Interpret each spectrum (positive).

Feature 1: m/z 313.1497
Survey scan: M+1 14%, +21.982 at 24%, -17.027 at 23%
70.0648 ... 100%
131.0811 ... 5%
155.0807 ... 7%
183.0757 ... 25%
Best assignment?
Likely formula C13H20N4O5 ([M+H]+, ion C13H21N4O5+). Observed at 7.9 min. Collision energy 35.
Fragment ions: 70.0648 C4H8N+; 131.0811 C5H11N2O2+; 155.0807 C7H11N2O2+; 183.0757 C8H11N2O3+

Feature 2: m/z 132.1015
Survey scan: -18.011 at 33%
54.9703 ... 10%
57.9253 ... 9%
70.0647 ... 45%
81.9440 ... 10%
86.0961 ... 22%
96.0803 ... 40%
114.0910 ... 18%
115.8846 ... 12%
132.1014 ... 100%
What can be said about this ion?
Composition C6H14NO2+; not identified further. Observed at 7.9 min. Collision energy 35.
Fragment ions: 70.0647 C4H8N+ (C2H6O2 lost); 86.0961 C5H12N+ (CH2O2 lost); 96.0803 C6H10N+ (2 H2O lost); 114.0910 C6H12NO+ (H2O lost); 132.1014 C6H14NO2+ precursor

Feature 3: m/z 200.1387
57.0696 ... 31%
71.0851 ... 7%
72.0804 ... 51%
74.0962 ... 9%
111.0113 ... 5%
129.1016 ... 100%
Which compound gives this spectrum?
Composition C9H18N3O2+; not identified further. Observed at 7.9 min. Collision energy 35.
Fragment ions: 57.0696 C4H9+; 71.0851 C5H11+; 72.0804 C4H10N+; 74.0962 C4H12N+; 129.1016 C6H13N2O+ (C3H5NO lost)

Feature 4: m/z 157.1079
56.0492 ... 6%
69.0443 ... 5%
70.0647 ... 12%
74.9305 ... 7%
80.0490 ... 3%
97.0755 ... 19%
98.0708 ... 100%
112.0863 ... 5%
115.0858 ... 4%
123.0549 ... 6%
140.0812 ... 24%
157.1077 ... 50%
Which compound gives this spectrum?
Composition C6H13N4O+; not identified further. Observed at 7.9 min. Collision energy 35.
Candidates for C6H12N4O [M+H]+, with the chance of each: 3-(4,5-dihydro-1H-imidazol-2-ylamino)propanamide, NC(=O)CCNC1=NCCN1, p=0.15; NC(=O)CC1CCN=C(N)N1 (in silico), p=0.04; NC(=O)CCN1CCN=C1N (in silico), p=0.04; something else, p=0.77
Fragment ions: 56.0492 C3H6N+; 69.0443 C3H5N2+ (C3H8N2O lost); 70.0647 C4H8N+ (C2H5N3O lost); 97.0755 C5H9N2+ (CH4N2O lost); 98.0708 C4H8N3+ (C2H5NO lost); 112.0863 C5H10N3+ (CH3NO lost); 140.0812 C6H10N3O+ (NH3 lost); 157.1077 C6H13N4O+ precursor

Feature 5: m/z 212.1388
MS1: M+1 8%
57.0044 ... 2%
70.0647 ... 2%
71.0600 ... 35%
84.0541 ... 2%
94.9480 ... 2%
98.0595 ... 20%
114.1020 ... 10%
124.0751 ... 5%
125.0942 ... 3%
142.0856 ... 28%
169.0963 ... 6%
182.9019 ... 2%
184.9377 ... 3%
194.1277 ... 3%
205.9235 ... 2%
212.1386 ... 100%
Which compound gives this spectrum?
Composition C10H18N3O2+; not identified further. Observed at 8.0 min. Collision energy 35.
Fragment ions: 70.0647 C4H8N+; 71.0600 C3H7N2+; 98.0595 C5H8NO+; 114.1020 C5H12N3+ (C5H6O2 lost); 124.0751 C7H10NO+ (C3H8N2O lost); 142.0856 C7H12NO2+ (C3H6N2 lost); 169.0963 C8H13N2O2+ (C2H5N lost); 194.1277 C10H16N3O+ (H2O lost); 212.1386 C10H18N3O2+ precursor

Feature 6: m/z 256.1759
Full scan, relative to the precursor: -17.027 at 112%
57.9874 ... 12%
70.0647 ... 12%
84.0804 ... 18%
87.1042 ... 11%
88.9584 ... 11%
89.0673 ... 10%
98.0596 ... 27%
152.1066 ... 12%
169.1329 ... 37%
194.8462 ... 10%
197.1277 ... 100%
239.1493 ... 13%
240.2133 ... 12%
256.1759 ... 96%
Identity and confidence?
Likely formula C11H21N5O2 ([M+H]+, ion C11H22N5O2+). Observed at 8.0 min. Collision energy 35.
Candidates for C11H21N5O2 [M+H]+, with the chance of each: CC(C)C1NC(=O)C(CCCNC(=N)N)NC1=O (in silico), p=0.15; CC1CC(C(N)=O)NC(=O)C1CCCN=C(N)N, p=0.03; CC1CC(NC(=O)CCCCN=C(N)N)C(=O)N1, p=0.03; something else, p=0.79
Fragment ions: 70.0647 C4H8N+; 84.0804 C5H10N+; 98.0596 C5H8NO+; 152.1066 C9H14NO+; 169.1329 C9H17N2O+ (C2H5N3O lost); 197.1277 C10H17N2O2+ (CH5N3 lost); 239.1493 C11H19N4O2+ (NH3 lost); 256.1759 C11H22N5O2+ precursor

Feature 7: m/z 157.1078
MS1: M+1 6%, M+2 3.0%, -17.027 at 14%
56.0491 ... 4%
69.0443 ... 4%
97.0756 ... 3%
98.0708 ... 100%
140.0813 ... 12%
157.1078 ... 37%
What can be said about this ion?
Composition C6H13N4O+; not identified further. Observed at 8.0 min. Collision energy 35.
Candidates for C6H12N4O [M+H]+, with the chance of each: 3-(4,5-dihydro-1H-imidazol-2-ylamino)propanamide, NC(=O)CCNC1=NCCN1, p=0.15; NC(=O)CC1CCN=C(N)N1 (in silico), p=0.04; NC(=O)CCN1CCN=C1N (in silico), p=0.04; something else, p=0.77
Fragment ions: 56.0491 C3H6N+; 69.0443 C3H5N2+ (C3H8N2O lost); 98.0708 C4H8N3+ (C2H5NO lost); 140.0813 C6H10N3O+ (NH3 lost); 157.1078 C6H13N4O+ precursor

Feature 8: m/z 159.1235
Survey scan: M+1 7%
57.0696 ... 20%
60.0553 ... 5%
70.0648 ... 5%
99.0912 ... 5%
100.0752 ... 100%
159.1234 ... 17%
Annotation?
Likely formula C6H14N4O ([M+H]+, ion C6H15N4O+). Observed at 8.0 min. Collision energy 35.
Fragment ions: 57.0696 C4H9+; 70.0648 C4H8N+ (C2H7N3O lost); 99.0912 C5H11N2+ (CH4N2O lost); 100.0752 C5H10NO+ (CH5N3 lost); 159.1234 C6H15N4O+ precursor

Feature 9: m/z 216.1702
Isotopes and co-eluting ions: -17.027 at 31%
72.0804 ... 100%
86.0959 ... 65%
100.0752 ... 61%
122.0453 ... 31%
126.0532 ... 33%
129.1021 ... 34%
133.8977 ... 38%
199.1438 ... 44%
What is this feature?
Composition C10H22N3O2+; not identified further. Observed at 8.0 min. Collision energy 35.
Fragment ions: 72.0804 C4H10N+; 86.0959 C5H12N+; 100.0752 C5H10NO+; 129.1021 C6H13N2O+ (C4H9NO lost); 199.1438 C10H19N2O2+ (NH3 lost)

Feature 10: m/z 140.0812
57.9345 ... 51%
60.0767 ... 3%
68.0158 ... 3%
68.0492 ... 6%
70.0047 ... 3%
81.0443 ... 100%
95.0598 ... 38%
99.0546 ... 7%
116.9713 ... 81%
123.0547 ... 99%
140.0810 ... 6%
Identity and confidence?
Likely formula C6H9N3O ([M+H]+, ion C6H10N3O+). Observed at 8.1 min. Collision energy 35.
Candidates for C6H9N3O [M+H]+, with the chance of each: 3-(1H-imidazol-5-yl)propanamide, NC(=O)CCc1cnc[nH]1, p=0.10; something else, p=0.90
Fragment ions: 68.0492 C4H6N+ (C2H4N2O lost); 81.0443 C4H5N2+ (C2H5NO lost); 95.0598 C5H7N2+ (CH3NO lost); 99.0546 C4H7N2O+ (C2H3N lost); 123.0547 C6H7N2O+ (NH3 lost); 140.0810 C6H10N3O+ precursor

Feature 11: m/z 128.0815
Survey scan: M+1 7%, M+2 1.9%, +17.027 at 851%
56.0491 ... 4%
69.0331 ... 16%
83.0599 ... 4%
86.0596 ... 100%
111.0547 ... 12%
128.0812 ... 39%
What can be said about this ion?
Composition C5H10N3O+; not identified further. Observed at 8.1 min. Collision energy 35.
Fragment ions: 56.0491 C3H6N+ (C2H4N2O lost); 69.0331 C4H5O+ (CH5N3 lost); 86.0596 C4H8NO+ (CH2N2 lost); 111.0547 C5H7N2O+ (NH3 lost); 128.0812 C5H10N3O+ precursor

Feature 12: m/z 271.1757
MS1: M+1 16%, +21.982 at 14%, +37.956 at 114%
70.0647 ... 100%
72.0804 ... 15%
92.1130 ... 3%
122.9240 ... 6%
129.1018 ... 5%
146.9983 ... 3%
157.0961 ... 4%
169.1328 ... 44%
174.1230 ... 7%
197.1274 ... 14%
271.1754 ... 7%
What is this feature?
Likely formula C12H22N4O3 ([M+H]+, ion C12H23N4O3+). Class: Carboxylic acids and derivatives. Observed at 8.1 min. Collision energy 35.
Candidates for C12H22N4O3 [M+H]+, with the chance of each: CC(C)C(NC(=O)C1CCCN1)C(=O)NCC(N)=O (in silico), p=0.23; CCCC(NC(=O)C1CCCN1)C(=O)NCC(N)=O, p=0.05; something else, p=0.72
Fragment ions: 70.0647 C4H8N+; 72.0804 C4H10N+; 129.1018 C6H13N2O+; 157.0961 C7H13N2O2+; 169.1328 C9H17N2O+; 174.1230 C7H16N3O2+ (C5H7NO lost); 197.1274 C10H17N2O2+ (C2H6N2O lost); 271.1754 C12H23N4O3+ precursor

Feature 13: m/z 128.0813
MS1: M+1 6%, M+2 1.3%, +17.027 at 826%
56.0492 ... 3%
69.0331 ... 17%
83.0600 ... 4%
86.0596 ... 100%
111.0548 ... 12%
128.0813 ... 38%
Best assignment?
Composition C5H10N3O+; not identified further. Observed at 8.1 min. Collision energy 35.
Fragment ions: 69.0331 C4H5O+ (CH5N3 lost); 83.0600 C4H7N2+ (CH3NO lost); 86.0596 C4H8NO+ (CH2N2 lost); 111.0548 C5H7N2O+ (NH3 lost); 128.0813 C5H10N3O+ precursor

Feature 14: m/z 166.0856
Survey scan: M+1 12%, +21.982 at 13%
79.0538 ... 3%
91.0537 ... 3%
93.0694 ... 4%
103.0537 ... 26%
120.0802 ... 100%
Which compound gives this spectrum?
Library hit: Phenylalanine; C9H11NO2; [M+H]+; NC(Cc1ccccc1)C(=O)O. Observed at 8.1 min. Collision energy 35.
Fragment ions: 79.0538 C6H7+ (C3H5NO2 lost); 91.0537 C7H7+ (C2H5NO2 lost); 93.0694 C7H9+ (C2H3NO2 lost); 103.0537 C8H7+ (CH5NO2 lost); 120.0802 C8H10N+ (CH2O2 lost)

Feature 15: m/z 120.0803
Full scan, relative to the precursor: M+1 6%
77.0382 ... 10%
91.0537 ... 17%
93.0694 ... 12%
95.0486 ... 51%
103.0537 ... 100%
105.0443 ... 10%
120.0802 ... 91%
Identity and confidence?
Composition C8H10N+; not identified further. May be an in-source fragment. Observed at 8.2 min. Collision energy 35.
Fragment ions: 77.0382 C6H5+ (C2H5N lost); 91.0537 C7H7+ (CH3N lost); 93.0694 C7H9+ (HCN lost); 103.0537 C8H7+ (NH3 lost); 120.0802 C8H10N+ precursor

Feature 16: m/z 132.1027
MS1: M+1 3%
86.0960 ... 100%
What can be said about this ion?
No confident match or formula. Observed at 8.2 min. Collision energy 35.

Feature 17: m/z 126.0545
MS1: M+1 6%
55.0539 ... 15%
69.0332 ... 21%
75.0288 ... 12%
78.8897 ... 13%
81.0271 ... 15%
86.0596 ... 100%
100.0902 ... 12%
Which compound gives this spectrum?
Composition C6H8NO2+; not identified further. Observed at 8.2 min. Collision energy 35.
Candidates for C6H7NO2 [M+H]+, with the chance of each: 1-(2-oxoethenyl)pyrrolidin-2-one, O=C=CN1CCCC1=O, p=0.13; something else, p=0.87
Fragment ions: 55.0539 C4H7+ (C2HNO2 lost); 69.0332 C4H5O+ (C2H3NO lost)

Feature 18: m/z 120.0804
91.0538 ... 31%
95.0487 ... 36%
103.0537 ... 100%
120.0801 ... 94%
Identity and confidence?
Composition C8H10N+; not identified further. May be an in-source fragment. Observed at 8.2 min. Collision energy 35.
Fragment ions: 91.0538 C7H7+ (CH3N lost); 103.0537 C8H7+ (NH3 lost); 120.0801 C8H10N+ precursor

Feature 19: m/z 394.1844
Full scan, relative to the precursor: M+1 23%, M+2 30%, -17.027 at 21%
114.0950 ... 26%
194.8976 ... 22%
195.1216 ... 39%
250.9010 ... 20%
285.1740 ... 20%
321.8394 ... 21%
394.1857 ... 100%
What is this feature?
Unassigned. Observed at 8.2 min. Collision energy 35.

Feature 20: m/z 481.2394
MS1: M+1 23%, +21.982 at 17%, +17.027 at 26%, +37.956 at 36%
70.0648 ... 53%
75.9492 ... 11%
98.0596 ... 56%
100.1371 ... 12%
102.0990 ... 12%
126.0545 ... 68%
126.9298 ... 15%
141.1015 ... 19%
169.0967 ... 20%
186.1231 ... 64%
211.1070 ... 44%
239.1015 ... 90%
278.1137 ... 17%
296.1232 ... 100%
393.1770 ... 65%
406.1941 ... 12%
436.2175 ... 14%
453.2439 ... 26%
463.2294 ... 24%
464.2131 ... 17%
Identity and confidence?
Likely formula C21H32N6O7 ([M+H]+, ion C21H33N6O7+). Observed at 8.2 min. Collision energy 35.
Candidates for C21H32N6O7 [M+H]+, with the chance of each: CC(NC(=O)C1CCCN1C(=O)CNC(=O)C1CC(O)CN1C(=O)C1CCCN1C=O)C(N)=O (in silico), p=0.22; something else, p=0.78
Fragment ions: 70.0648 C4H8N+; 98.0596 C5H8NO+; 126.0545 C6H8NO2+; 141.1015 C7H13N2O+; 169.0967 C8H13N2O2+; 186.1231 C8H16N3O2+; 211.1070 C10H15N2O3+; 239.1015 C11H15N2O4+; 278.1137 C15H18O5+•; 296.1232 C13H18N3O5+; 436.2175 C20H30N5O6+ (CH3NO lost); 453.2439 C20H33N6O6+ (CO lost); 464.2131 C21H30N5O7+ (NH3 lost)

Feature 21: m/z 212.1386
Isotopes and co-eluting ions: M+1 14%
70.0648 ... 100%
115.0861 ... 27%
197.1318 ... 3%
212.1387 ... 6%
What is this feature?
Likely formula C10H17N3O2 ([M+H]+, ion C10H18N3O2+). Observed at 8.2 min. Collision energy 35.
Fragment ions: 70.0648 C4H8N+; 115.0861 C5H11N2O+ (C5H7NO lost); 212.1387 C10H18N3O2+ precursor

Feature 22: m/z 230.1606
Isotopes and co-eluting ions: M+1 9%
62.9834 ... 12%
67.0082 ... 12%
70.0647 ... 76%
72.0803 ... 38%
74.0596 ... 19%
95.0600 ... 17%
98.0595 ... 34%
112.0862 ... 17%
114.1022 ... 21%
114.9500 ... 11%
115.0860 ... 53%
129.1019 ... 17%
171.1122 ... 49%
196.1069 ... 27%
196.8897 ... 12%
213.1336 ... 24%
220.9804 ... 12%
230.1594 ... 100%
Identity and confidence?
Likely formula C9H19N5O2 ([M+H]+, ion C9H20N5O2+). Class: Carboxylic acids and derivatives. Observed at 8.3 min. Collision energy 35.
Candidates for C9H19N5O2 [M+H]+, with the chance of each: 2-amino-5-(diaminomethylideneamino)-N-propanoylpentanamide, CCC(=O)NC(=O)C(N)CCCN=C(N)N, p=0.30; CCC(=O)NC(CCCN=C(N)N)C(N)=O (in silico), p=0.07; CC(=O)CNC(=O)C(N)CCCN=C(N)N, p=0.03; something else, p=0.60
Fragment ions: 70.0647 C4H8N+; 72.0803 C4H10N+; 74.0596 C3H8NO+; 95.0600 C5H7N2+; 98.0595 C5H8NO+; 112.0862 C5H10N3+; 114.1022 C5H12N3+; 115.0860 C5H11N2O+; 129.1019 C6H13N2O+; 171.1122 C8H15N2O2+ (CH5N3 lost); 213.1336 C9H17N4O2+ (NH3 lost); 230.1594 C9H20N5O2+ precursor

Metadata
Organism or sample type: Homo sapiens
Acquired on: Obitrap ID-X Tribrid
Study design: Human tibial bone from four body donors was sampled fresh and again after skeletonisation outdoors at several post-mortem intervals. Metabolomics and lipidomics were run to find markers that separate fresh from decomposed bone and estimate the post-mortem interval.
Sample metadata: method: HILIC, positive ESI, metabolomics; decomposition stage: Skeletonised; clinical group: deceased body donor; time: 834 days post-mortem; material: tibial bone
Title: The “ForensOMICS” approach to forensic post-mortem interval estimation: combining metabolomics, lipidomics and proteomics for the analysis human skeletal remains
